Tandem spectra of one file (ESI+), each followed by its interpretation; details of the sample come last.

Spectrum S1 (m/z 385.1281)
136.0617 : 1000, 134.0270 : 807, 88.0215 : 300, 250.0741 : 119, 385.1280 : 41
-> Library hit: S-adenosylhomocysteine; C14H20N6O5S; [M+H]+; Nc1ncnc2c1ncn2C1OC(CSCCC(N)C(=O)O)C(O)C1O. RT = 318 s

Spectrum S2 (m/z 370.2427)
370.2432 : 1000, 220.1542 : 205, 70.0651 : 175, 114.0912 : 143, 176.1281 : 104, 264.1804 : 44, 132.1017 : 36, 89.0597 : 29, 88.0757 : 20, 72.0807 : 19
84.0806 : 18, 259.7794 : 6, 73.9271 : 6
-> Likely formula C16H35NO8 ([M+H]+, ion C16H36NO8+). RT = 364 s.
Structure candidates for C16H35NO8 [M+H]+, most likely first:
OCCOCCNCCOCCOCCOCCOCCOCCO: 0.19
OCCOCCOCCOCCNCCOCCOCCOCCO: 0.14
OCCOCCOCCN(CCOCCO)CCOCCOCCO: 0.12
OCCOCCOCCOCCN(CCOCCO)CCOCCO (in silico): 0.03
not listed: 0.52

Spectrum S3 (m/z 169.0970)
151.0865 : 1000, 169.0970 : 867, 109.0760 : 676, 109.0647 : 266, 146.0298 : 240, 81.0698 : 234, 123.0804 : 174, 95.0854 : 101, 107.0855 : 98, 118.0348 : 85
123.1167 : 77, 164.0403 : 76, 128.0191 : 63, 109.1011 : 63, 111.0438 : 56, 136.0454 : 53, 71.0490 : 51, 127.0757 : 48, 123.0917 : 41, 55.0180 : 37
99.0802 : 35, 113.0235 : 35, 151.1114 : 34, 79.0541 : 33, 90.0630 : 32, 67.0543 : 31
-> Likely formula C8H12N2O2 ([M+H]+, ion C8H13N2O2+). RT = 328 s.
Structure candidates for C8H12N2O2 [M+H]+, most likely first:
3-(4,5-dimethyl-1H-pyrazol-3-yl)propanoic acid, Cc1[nH]nc(CCC(=O)O)c1C: 0.05
3-(2-ethyl-1H-imidazol-5-yl)propanoic acid, CCc1ncc(CCC(=O)O)[nH]1: 0.04
3-(4,5-dimethyl-1H-imidazol-2-yl)propanoic acid, Cc1nc(CCC(=O)O)[nH]c1C: 0.04
not listed: 0.87

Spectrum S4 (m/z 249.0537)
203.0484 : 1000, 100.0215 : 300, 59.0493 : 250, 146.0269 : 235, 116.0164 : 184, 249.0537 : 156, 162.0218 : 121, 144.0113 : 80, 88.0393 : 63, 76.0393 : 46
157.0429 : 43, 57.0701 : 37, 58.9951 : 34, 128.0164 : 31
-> Likely formula C8H12N2O5S ([M+H]+, ion C8H13N2O5S+). RT = 329 s

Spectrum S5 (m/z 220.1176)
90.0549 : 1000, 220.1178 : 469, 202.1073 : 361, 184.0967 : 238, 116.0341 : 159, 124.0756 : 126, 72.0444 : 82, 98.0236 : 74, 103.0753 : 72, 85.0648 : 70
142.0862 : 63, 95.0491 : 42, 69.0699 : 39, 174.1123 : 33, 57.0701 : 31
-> Main product ions: 202.1073 C9H16NO4+, 90.0549 C3H8NO2+. [M+H]+, C9H17NO5, CC(C)(CO)C(O)C(=O)NCCC(=O)O, pantothenic acid [level 2]. RT = 361 s

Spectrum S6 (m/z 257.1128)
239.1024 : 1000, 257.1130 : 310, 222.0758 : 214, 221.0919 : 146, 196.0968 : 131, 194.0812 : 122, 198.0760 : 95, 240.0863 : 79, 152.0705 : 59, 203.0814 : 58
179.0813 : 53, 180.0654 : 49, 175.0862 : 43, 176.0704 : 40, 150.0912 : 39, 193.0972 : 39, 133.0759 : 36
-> Main product ions: 239.1024 C11H15N2O4+, 222.0758 C11H12NO4+, 221.0919 C11H13N2O3+. Likely formula C11H16N2O5 ([M+H]+, ion C11H17N2O5+). RT = 346 s

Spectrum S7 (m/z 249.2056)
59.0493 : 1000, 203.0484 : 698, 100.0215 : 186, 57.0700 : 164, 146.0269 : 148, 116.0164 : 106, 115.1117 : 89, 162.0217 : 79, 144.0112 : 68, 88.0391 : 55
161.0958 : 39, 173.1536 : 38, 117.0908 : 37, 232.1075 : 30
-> Assigned ions: 59.0493 C3H7O+, 57.0700 C4H9+. Likely formula C13H28O4 ([M+H]+, ion C13H29O4+). Class: Organooxygen compounds. RT = 325 s.
Structure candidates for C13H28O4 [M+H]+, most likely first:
3-[3-(3-butoxypropoxy)propoxy]propan-1-ol, CCCCOCCCOCCCOCCCO: 0.05
Tripropylene glycol butyl ether, CCCCOC(CC)OC(C)COC(O)CC: 0.04
Tri(propylene glycol) butyl ether, CCCCOCC(C)OCC(C)OCC(C)O: 0.03
not listed: 0.88

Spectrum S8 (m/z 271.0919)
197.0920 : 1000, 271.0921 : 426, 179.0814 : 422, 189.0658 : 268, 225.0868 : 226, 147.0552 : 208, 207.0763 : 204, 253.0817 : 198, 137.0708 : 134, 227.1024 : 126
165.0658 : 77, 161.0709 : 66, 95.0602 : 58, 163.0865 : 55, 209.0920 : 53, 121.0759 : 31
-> Main product ions: 197.0920 C9H13N2O3+, 179.0814 C9H11N2O2+. Likely formula C11H14N2O6 ([M+H]+, ion C11H15N2O6+). RT = 319 s

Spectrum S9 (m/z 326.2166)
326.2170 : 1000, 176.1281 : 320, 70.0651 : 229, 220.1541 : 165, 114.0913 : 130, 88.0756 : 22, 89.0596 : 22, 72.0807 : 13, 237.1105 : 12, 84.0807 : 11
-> Peaks explained: 220.1541 C10H22NO4+, 176.1281 C8H18NO3+, 114.0913 C6H12NO+, 70.0651 C4H8N+. Likely formula C14H31NO7 ([M+H]+, ion C14H32NO7+). RT = 348 s.
Structure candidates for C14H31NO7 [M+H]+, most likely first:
OCCOCCOCCNCCOCCOCCOCCO: 0.39
2-[bis[2-[2-(2-hydroxyethoxy)ethoxy]ethyl]amino]ethanol, OCCOCCOCCN(CCO)CCOCCOCCO: 0.11
OCCOCCOCCN(CCOCCO)CCOCCO: 0.05
not listed: 0.45

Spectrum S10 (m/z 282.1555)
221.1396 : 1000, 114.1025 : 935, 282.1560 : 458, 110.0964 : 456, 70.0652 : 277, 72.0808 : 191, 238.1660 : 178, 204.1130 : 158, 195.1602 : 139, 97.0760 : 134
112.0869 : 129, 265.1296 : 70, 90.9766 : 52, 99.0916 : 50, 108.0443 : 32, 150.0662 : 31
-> Composition C12H20N5O3+; not identified further. RT = 321 s.
Structure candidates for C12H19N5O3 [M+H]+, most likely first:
N=C(N)NCCCCNC(=O)C1=NC(C(=O)O)CC=C1 (in silico): 0.13
not listed: 0.87

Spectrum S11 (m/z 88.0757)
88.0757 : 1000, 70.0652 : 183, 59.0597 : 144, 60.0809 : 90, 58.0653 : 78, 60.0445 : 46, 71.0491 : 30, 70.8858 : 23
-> Likely formula C4H9NO ([M+H]+, ion C4H10NO+). RT = 330 s.
Structure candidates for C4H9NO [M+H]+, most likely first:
Butyramide, CCCC(N)=O: 0.14
Isobutyramide, CC(C)C(N)=O: 0.06
Morpholine, C1COCCN1: 0.05
3-ethylaziridin-2-ol, CCC1NC1O: 0.04
not listed: 0.71

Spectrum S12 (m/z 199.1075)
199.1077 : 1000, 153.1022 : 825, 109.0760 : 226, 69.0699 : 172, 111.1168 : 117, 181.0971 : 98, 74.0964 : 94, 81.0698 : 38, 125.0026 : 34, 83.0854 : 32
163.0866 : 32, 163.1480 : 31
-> Likely formula C9H14N2O3 ([M+H]+, ion C9H15N2O3+). RT = 321 s

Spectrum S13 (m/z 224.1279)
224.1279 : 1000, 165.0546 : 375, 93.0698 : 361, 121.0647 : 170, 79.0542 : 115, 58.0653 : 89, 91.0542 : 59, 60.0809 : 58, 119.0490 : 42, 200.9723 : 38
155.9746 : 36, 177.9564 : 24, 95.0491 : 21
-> Fragments: 165.0546 C9H9O3+, 121.0647 C8H9O+, 93.0698 C7H9+, 91.0542 C7H7+, 79.0542 C6H7+, 58.0653 C3H8N+. Composition C12H18NO3+; not identified further. RT = 318 s.
Structure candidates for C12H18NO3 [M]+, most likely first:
tyrosine betaine, C[N+](C)(C)C(Cc1ccc(O)cc1)C(=O)O: 0.10
C[N+](C)(C)CC(OC(=O)O)c1ccccc1 (in silico): 0.05
not listed: 0.85

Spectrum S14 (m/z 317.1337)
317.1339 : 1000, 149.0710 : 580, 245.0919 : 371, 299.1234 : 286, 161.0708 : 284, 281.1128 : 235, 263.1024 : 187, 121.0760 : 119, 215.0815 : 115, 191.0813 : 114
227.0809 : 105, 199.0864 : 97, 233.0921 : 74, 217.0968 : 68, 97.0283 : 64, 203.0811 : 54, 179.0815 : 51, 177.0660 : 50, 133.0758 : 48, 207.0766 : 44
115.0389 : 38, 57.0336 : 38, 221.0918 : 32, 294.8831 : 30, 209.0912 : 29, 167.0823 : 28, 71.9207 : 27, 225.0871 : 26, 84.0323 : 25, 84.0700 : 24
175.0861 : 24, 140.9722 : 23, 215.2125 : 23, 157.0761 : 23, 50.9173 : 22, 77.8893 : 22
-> Peaks explained: 245.0919 C13H13N2O3+, 149.0710 C8H9N2O+. Likely formula C13H20N2O7 ([M+H]+, ion C13H21N2O7+). RT = 340 s

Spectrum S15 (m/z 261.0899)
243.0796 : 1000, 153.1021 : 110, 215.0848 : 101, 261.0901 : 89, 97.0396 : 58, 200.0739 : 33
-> Likely formula C10H16N2O4S ([M+H]+, ion C10H17N2O4S+). RT = 340 s.
Structure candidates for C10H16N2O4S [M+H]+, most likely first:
Biotin sulfoxide, O=C(O)CCCCC1C2NC(=O)NC2C[S+]1[O-]: 0.46
not listed: 0.54

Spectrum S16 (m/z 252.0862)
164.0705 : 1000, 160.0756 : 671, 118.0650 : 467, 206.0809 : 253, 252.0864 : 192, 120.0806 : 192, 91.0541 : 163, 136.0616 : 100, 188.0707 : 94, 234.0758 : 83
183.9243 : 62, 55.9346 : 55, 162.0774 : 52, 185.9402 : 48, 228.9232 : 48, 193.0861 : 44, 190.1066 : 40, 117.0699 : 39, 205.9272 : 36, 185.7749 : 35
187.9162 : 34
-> Likely formula C12H13NO5 ([M+H]+, ion C12H14NO5+). RT = 352 s

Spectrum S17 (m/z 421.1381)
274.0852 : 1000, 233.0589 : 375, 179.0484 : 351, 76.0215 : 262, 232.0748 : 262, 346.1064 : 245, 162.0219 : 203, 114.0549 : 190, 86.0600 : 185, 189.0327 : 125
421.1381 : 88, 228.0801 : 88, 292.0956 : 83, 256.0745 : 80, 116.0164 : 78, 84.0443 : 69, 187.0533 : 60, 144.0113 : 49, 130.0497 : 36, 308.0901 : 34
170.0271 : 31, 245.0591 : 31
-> Main product ions: 274.0852 C10H16N3O4S+, 233.0589 C8H13N2O4S+. Likely formula C15H24N4O8S ([M+H]+, ion C15H25N4O8S+). RT = 330 s

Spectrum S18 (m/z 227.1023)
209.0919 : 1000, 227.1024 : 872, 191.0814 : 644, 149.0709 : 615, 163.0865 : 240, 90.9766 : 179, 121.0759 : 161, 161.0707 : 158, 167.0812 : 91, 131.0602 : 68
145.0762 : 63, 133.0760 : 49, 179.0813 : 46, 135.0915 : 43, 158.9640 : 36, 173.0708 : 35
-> Main product ions: 209.0919 C10H13N2O3+, 191.0814 C10H11N2O2+, 163.0865 C9H11N2O+, 149.0709 C8H9N2O+. Likely formula C10H14N2O4 ([M+H]+, ion C10H15N2O4+). RT = 363 s

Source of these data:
Organism: Komagataella phaffii
MS platform: Q Exactive HF
Preparation in this study: Acquity HSS T3 reverse phase column (2.1 x 150 mm, 1.8 um); A: water 0.1% formic acid, B: 95% acetonitrile; Q Exactive HF, DDA, positive mode.
Method: reverse phase, positive mode, DDA, Q Exactive HF
Study: Komagataella phaffii metabolites RP ACN
Tags: yeast, RP, metabolites
Accession: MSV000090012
